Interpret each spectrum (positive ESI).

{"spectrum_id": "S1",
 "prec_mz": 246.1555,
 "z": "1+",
 "peak_list": [[60.0554, 14], [68.8896, 6], [70.0648, 100, "C4H8N+ (C5H12N4O3 lost)"], [76.0182, 6], [97.0754, 8, "C5H9N2+ (C4H11N3O3 lost)"], [112.0866, 14, "C5H10N3+ (C4H10N2O3 lost)"], [162.8664, 7], [186.1225, 10, "C8H16N3O2+ (CH4N2O lost)"], [187.1070, 15, "C8H15N2O3+ (CH5N3 lost)"], [190.0454, 7], [229.1288, 26, "C9H17N4O3+ (NH3 lost)"], [246.1554, 35, "precursor"]]}
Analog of Arginine (N=C(N)NCCCC(N)C(=O)O); mass difference +71.0371, +C3H5NO. (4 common, 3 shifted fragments) Ion C9H20N5O3+, neutral C9H19N5O3. The formula is firmer than the structure. Retention time: 631 s. CE 35.

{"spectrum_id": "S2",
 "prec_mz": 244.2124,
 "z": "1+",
 "peak_list": [[63.0483, 11], [70.0648, 38, "C4H8N+ (C7H18N4O lost)"], [72.0804, 37, "C4H10N+ (C7H16N4O lost)"], [86.0960, 97, "C5H12N+ (C6H14N4O lost)"], [107.9663, 17], [114.1021, 36, "C5H12N3+ (C6H14N2O lost)"], [156.1127, 31, "C7H14N3O+ (C4H12N2 lost)"], [169.0403, 12], [244.2123, 100, "precursor"]]}
C11H26N5O+; most likely C11H25N5O as [M+H]+. No structure assigned. Class: Carboxylic acids and derivatives. Confidence 0.93. Retention time: 581 s. CE 35.
Ranked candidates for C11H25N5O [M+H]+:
- CC(C)CC(N)C(=O)NCCCCNC(=N)N (in silico): 7%
- CCC(C)C(N)C(=O)NCCCCNC(=N)N (in silico): 6%
- other: 87%

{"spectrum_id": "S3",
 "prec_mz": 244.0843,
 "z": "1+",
 "peak_list": [[111.8951, 22], [116.0703, 25, "C5H10NO2+ (C2H8O4S lost)"], [123.0104, 41, "C3H7O3S+ (C4H11NO3 lost)"], [140.0365, 24, "C3H10NO3S+ (C4H8O3 lost)"], [152.0368, 100, "C4H10NO3S+ (C3H8O3 lost)"], [214.1281, 19], [244.0836, 49, "precursor"]]}
C7H18NO6S+; most likely C7H17NO6S as [M+H]+. No structure assigned. Class: Organic sulfonic acids and derivatives. Confidence 0.98. Retention time: 617 s. CE 35.
Ranked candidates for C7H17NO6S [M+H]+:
- N-[tris(hydroxymethyl)methyl]-3-aminopropanesulfonic acid, O=S(=O)(O)CCCNC(CO)(CO)CO: 32%
- O=S(=O)(O)CCCNCC(O)C(O)CO (in silico): 7%
- other: 61%

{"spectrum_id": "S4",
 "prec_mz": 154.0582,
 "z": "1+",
 "peak_list": [[119.9022, 1], [136.0475, 100, "C4H7N3NaO+ (H2O lost)"], [136.8972, 1], [154.0581, 3, "precursor"]]}
The ion is C4H9N3NaO2+. Class: Carboxylic acids and derivatives. Confidence 0.93. Retention time: 587 s. CE 35.
Ranked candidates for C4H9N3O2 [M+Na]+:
- Creatine, CN(CC(=O)O)C(=N)N: 30%
- other: 70%

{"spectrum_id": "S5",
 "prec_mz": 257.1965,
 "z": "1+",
 "peak_list": [[56.9608, 12], [59.0579, 15], [70.0648, 100, "C4H8N+ (C8H17N3O2 lost)"], [84.0804, 41, "C5H10N+ (C7H15N3O2 lost)"], [112.0865, 14, "C5H10N3+ (C7H15NO2 lost)"], [114.9109, 14], [117.0949, 13], [129.1016, 54, "C6H13N2O+ (C6H12N2O lost)"]]}
The ion is C12H25N4O2+. Confidence 1.00. Retention time: 654 s. CE 35.

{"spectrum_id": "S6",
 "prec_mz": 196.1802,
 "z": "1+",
 "peak_list": [[69.9258, 16], [72.0804, 100, "C4H10N+ (C7H12N2 lost)"], [82.0647, 41, "C5H8N+ (C6H14N2 lost)"], [84.0805, 18, "C5H10N+ (C6H12N2 lost)"], [92.8745, 18], [193.2247, 16]]}
The ion is C11H22N3+. Confidence 0.99. Retention time: 532 s. CE 35.
Ranked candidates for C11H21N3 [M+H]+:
- NCCCCNCCCn1cccc1 (in silico): 15%
- other: 85%

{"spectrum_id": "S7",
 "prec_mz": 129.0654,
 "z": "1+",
 "peak_list": [[56.0492, 11, "C3H6N+ (C2H3NO2 lost)"], [83.0600, 100, "C4H7N2+ (CH2O2 lost)"], [84.0440, 4, "C4H6NO+ (CH3NO lost)"], [127.0630, 2], [129.0654, 15]]}
The ion is C5H9N2O2+. Confidence 1.00. Retention time: 600 s. CE 35.
Ranked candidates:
- Glutamine, NC(=O)CCC(N)C(=O)O as [M+H-H2O]+: 30%
- 2-Amino-4-cyanobutanoic acid, N#CCCC(N)C(=O)O as [M+H]+: 17%
- 5-amino-3,4-dihydro-2H-pyrrole-2-carboxylic acid, NC1=NC(C(=O)O)CC1 as [M+H]+: 6%
- other: 47%

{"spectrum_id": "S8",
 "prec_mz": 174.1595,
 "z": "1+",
 "peak_list": [[72.0804, 100, "C4H10N+ (C4H10N2O lost)"], [82.9052, 9], [84.0803, 11, "C5H10N+ (C3H10N2O lost)"], [86.0597, 26, "C4H8NO+ (C4H12N2 lost)"], [112.1121, 12, "C7H14N+ (CH6N2O lost)"]]}
C8H20N3O+; most likely C8H19N3O as [M+H]+. No structure assigned. Confidence 0.92. Retention time: 666 s. CE 35.

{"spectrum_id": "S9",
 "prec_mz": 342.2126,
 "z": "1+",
 "peak_list": [[70.0648, 100, "C4H8N+"], [127.0861, 39, "C6H11N2O+"], [141.1017, 15, "C7H13N2O+"], [150.0598, 12], [155.0810, 22, "C7H11N2O2+ (C8H17N3O2 lost)"], [169.0966, 16, "C8H13N2O2+ (C7H15N3O2 lost)"], [177.1236, 12], [186.1231, 46, "C8H16N3O2+ (C7H12N2O2 lost)"], [243.1452, 21], [254.1491, 17, "C12H20N3O3+ (C3H8N2O lost)"], [297.1912, 16, "C14H25N4O3+ (CH3NO lost)"], [342.2130, 22, "precursor"]]}
C15H28N5O4+; most likely C15H27N5O4 as [M+H]+. No structure assigned. Class: Polypeptides. Confidence 0.98. Retention time: 518 s. CE 35.

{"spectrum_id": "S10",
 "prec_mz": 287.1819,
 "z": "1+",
 "peak_list": [[70.0647, 49, "C4H8N+"], [79.9210, 9], [86.0597, 17, "C4H8NO+"], [98.0597, 20, "C5H8NO+ (C6H15N5O2 lost)"], [99.1212, 10], [112.0863, 31, "C5H10N3+ (C6H13N3O3 lost)"], [114.0544, 28, "C5H8NO2+ (C6H15N5O lost)"], [114.1022, 11, "C5H12N3+ (C6H11N3O3 lost)"], [115.0860, 46, "C5H11N2O+ (C6H12N4O2 lost)"], [129.1015, 18, "C6H13N2O+ (C5H10N4O2 lost)"], [153.1533, 9], [157.1078, 22, "C6H13N4O+ (C5H10N2O2 lost)"], [167.0940, 8], [187.1002, 10], [194.8277, 9], [270.1554, 16, "C11H20N5O3+ (NH3 lost)"], [287.1819, 100, "precursor"]]}
C11H23N6O3+; most likely C11H22N6O3 as [M+H]+. No structure assigned. Class: Carboxylic acids and derivatives. Confidence 0.96. Retention time: 538 s. CE 35.

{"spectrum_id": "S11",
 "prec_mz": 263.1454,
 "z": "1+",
 "peak_list": [[55.0065, 2], [61.9841, 2], [87.0549, 3], [90.0545, 33, "C3H8NO2+ (C5H11N5O2 lost)"], [92.9803, 2], [132.0762, 100, "C4H10N3O2+ (C4H9N3O2 lost)"]]}
The ion is C8H19N6O4+. Confidence 1.00. Retention time: 589 s. CE 35.

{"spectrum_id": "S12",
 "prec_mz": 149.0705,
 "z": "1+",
 "peak_list": [[50.9393, 28], [53.0383, 35, "C4H5+ (C4H4N2O lost)"], [55.0177, 36, "C3H3O+ (C5H6N2 lost)"], [65.0383, 76, "C5H5+ (C3H4N2O lost)"], [74.0657, 31], [80.0490, 44, "C5H6N+ (C3H3NO lost)"], [108.0440, 100, "C6H6NO+ (C2H3N lost)"], [121.0281, 54], [121.0388, 35, "C6H5N2O+ (C2H4 lost)"], [123.0487, 29], [126.0545, 82], [149.0702, 35, "precursor"]]}
The ion is C8H9N2O+. Confidence 0.99. Retention time: 732 s. CE 35.

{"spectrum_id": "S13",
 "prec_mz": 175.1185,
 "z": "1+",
 "peak_list": [[60.0554, 17], [70.0648, 41, "C4H8N+ (C2H7N3O2 lost)"], [71.0489, 50, "C4H7O+ (C2H8N4O lost)"], [87.0435, 15], [92.9660, 11], [98.0596, 50, "C5H8NO+ (CH7N3O lost)"], [101.0183, 11], [115.0865, 14, "C5H11N2O+ (CH4N2O lost)"], [116.0700, 100, "C5H10NO2+ (CH5N3 lost)"], [130.0970, 37, "C5H12N3O+ (CH3NO lost)"], [158.0917, 20, "C6H12N3O2+ (NH3 lost)"], [162.9926, 13], [175.1183, 66, "precursor"]]}
C6H14N4O2, [M+H]+: Arginine or an isomer (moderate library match). N=C(N)NCCCC(N)C(=O)O. Retention time: 528 s. CE 35.

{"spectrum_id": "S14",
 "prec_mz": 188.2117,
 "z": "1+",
 "peak_list": [[51.0032, 19], [58.0647, 69, "C3H8N+ (C7H18N2 lost)"], [72.0804, 29, "C4H10N+ (C6H16N2 lost)"], [72.9983, 18], [84.9535, 17], [86.0961, 100, "C5H12N+ (C5H14N2 lost)"], [120.9082, 19]]}
The ion is C10H26N3+. Class: Organonitrogen compounds. Confidence 0.99. Retention time: 716 s. CE 35.

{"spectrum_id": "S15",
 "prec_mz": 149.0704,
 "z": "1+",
 "peak_list": [[60.9276, 20], [65.0383, 34, "C5H5+ (C3H4N2O lost)"], [80.0492, 28, "C5H6N+ (C3H3NO lost)"], [108.0440, 100, "C6H6NO+ (C2H3N lost)"], [126.0545, 83], [149.0705, 41, "precursor"]]}
The ion is C8H9N2O+. Confidence 1.00. Retention time: 608 s. CE 35.

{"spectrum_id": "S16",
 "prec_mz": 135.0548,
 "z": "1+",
 "peak_list": [[53.0382, 36, "C4H5+ (C3H2N2O lost)"], [69.9167, 29], [80.0491, 92, "C5H6N+ (C2HNO lost)"], [82.0497, 28], [107.0598, 90, "C6H7N2+ (CO lost)"], [135.0548, 100, "precursor"]]}
The ion is C7H7N2O+. Confidence 0.99. Retention time: 637 s. CE 35.
Ranked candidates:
- 3,5-diaminobenzoic acid, Nc1cc(N)cc(C(=O)O)c1 as [M+H-H2O]+: 6%
- 3-(5-methyl-1H-imidazol-4-yl)prop-2-ynal, Cc1[nH]cnc1C#CC=O as [M+H]+: 4%
- 3-(1-methylimidazol-4-yl)prop-2-ynal, Cn1cnc(C#CC=O)c1 as [M+H]+: 4%
- other: 86%

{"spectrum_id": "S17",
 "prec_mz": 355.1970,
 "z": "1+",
 "peak_list": [[70.0647, 56, "C4H8N+"], [78.0512, 16], [86.0597, 43, "C4H8NO+"], [88.0754, 19, "C4H10NO+"], [94.0055, 20], [109.8669, 18], [147.9010, 17], [171.0753, 37, "C7H11N2O3+ (C9H16N2O2 lost)"], [185.1275, 100, "C9H17N2O2+ (C7H10N2O3 lost)"], [299.3544, 17]]}
C16H27N4O5+; most likely C16H26N4O5 as [M+H]+. No structure assigned. Class: Carboxylic acids and derivatives. Confidence 0.91. Retention time: 581 s. CE 35.
Ranked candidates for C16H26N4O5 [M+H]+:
- O=C(NCC(=O)N1CCCC1C(=O)N1CCOCC1)C1CC(O)CN1 (in silico): 13%
- other: 87%

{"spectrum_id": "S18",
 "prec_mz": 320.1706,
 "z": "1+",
 "peak_list": [[69.0053, 4], [70.0649, 5, "C4H8N+"], [72.0511, 5], [85.0392, 8, "C3H5N2O+"], [94.8576, 5], [98.0594, 15, "C5H8NO+"], [107.0485, 11, "C7H7O+"], [112.0866, 5, "C5H10N3+"], [114.0756, 5], [136.0755, 7, "C8H10NO+ (C7H12N4O2 lost)"], [146.0598, 5, "C9H8NO+ (C6H14N4O2 lost)"], [188.1060, 7, "C12H14NO+ (C3H8N4O2 lost)"], [200.7866, 5], [216.1012, 12, "C13H14NO2+ (C2H8N4O lost)"], [233.1277, 25, "C13H17N2O2+ (C2H5N3O lost)"], [261.1225, 100, "C14H17N2O3+ (CH5N3 lost)"], [303.1443, 13, "C15H19N4O3+ (NH3 lost)"], [320.1707, 97, "precursor"]]}
C15H22N5O3+; most likely C15H21N5O3 as [M+H]+. No structure assigned. Confidence 0.96. Retention time: 522 s. CE 35.
Ranked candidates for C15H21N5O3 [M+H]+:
- N=C(N)NCCCC1NC(=O)C(Cc2ccc(O)cc2)NC1=O: 45%
- other: 55%

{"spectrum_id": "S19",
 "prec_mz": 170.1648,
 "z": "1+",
 "peak_list": [[64.0070, 14], [72.0804, 96, "C4H10N+ (C5H10N2 lost)"], [99.0912, 100, "C5H11N2+ (C4H9N lost)"], [110.1063, 17], [170.1646, 31, "precursor"]]}
The ion is C9H20N3+. Confidence 0.99. Retention time: 613 s. CE 35.

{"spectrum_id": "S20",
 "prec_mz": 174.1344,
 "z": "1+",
 "peak_list": [[50.0305, 5], [60.0553, 13], [69.0610, 4], [70.0647, 100, "C4H8N+ (C2H8N4O lost)"], [97.0752, 5, "C5H9N2+ (CH7N3O lost)"], [98.0596, 17], [98.0874, 5], [109.0220, 5], [112.0865, 13, "C5H10N3+ (CH6N2O lost)"], [115.0860, 11, "C5H11N2O+ (CH5N3 lost)"], [116.0711, 4], [129.8992, 4], [157.1078, 13, "C6H13N4O+ (NH3 lost)"], [174.1345, 10, "precursor"]]}
C6H16N5O+; most likely C6H15N5O as [M+H]+. No structure assigned. Confidence 0.98. Retention time: 717 s. CE 35.
Ranked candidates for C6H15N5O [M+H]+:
- 2-amino-5-carbamimidamidopentanimidic acid, N=C(N)NCCCC(N)C(N)=O: 44%
- other: 56%

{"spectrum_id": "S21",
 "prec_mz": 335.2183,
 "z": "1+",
 "peak_list": [[60.0553, 13], [67.0632, 10], [70.0648, 76, "C4H8N+"], [92.8944, 10], [94.1288, 9], [105.0689, 9, "C8H9+"], [112.0866, 11, "C5H10N3+"], [122.0956, 10, "C8H12N+"], [154.0967, 12, "C7H12N3O+ (C9H15N3O lost)"], [157.1075, 12, "C6H13N4O+ (C10H14N2O lost)"], [169.1076, 21, "C7H13N4O+ (C9H14N2O lost)"], [170.1166, 8, "C9H16NO2+ (C7H11N5 lost)"], [195.7947, 8], [225.0796, 8], [318.1917, 15, "C16H24N5O2+ (NH3 lost)"], [335.2183, 100, "precursor"]]}
C16H27N6O2+; most likely C16H26N6O2 as [M+H]+. No structure assigned. Class: Carboxylic acids and derivatives. Confidence 0.96. Retention time: 564 s. CE 35.
Ranked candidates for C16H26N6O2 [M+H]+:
- NC(N)=NCCCC(N)C(=O)NCC(=O)NCCc1ccccc1 (in silico): 22%
- other: 78%

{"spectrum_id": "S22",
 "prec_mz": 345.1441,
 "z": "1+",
 "peak_list": [[63.0147, 3], [73.9821, 3], [91.0537, 11, "C7H7+ benzyl/tropylium"], [119.0485, 14, "C8H7O+"], [132.9785, 3], [136.0751, 100, "C8H10NO+ tyrosine immonium"], [165.0540, 3, "C9H9O3+ (piece *C(Cc1ccc(O)cc1)C(=O)O)"], [182.0805, 5, "C9H12NO3+ (C9H9NO2 lost)"]]}
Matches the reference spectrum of Tyr-Tyr. Formula C18H20N2O5, ion [M+H]+, structure NC(Cc1ccc(O)cc1)C(O)=NC(Cc1ccc(O)cc1)C(=O)O. Retention time: 514 s. CE 35.

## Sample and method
Species: Homo sapiens
MS platform: Obitrap ID-X Tribrid
Material: tibial bone
Decomposition stage: Fresh
Clinical group: deceased body donor
Time: 2-10 days (fresh, pre-placement)
Method: HILIC, positive ESI, metabolomics
Study: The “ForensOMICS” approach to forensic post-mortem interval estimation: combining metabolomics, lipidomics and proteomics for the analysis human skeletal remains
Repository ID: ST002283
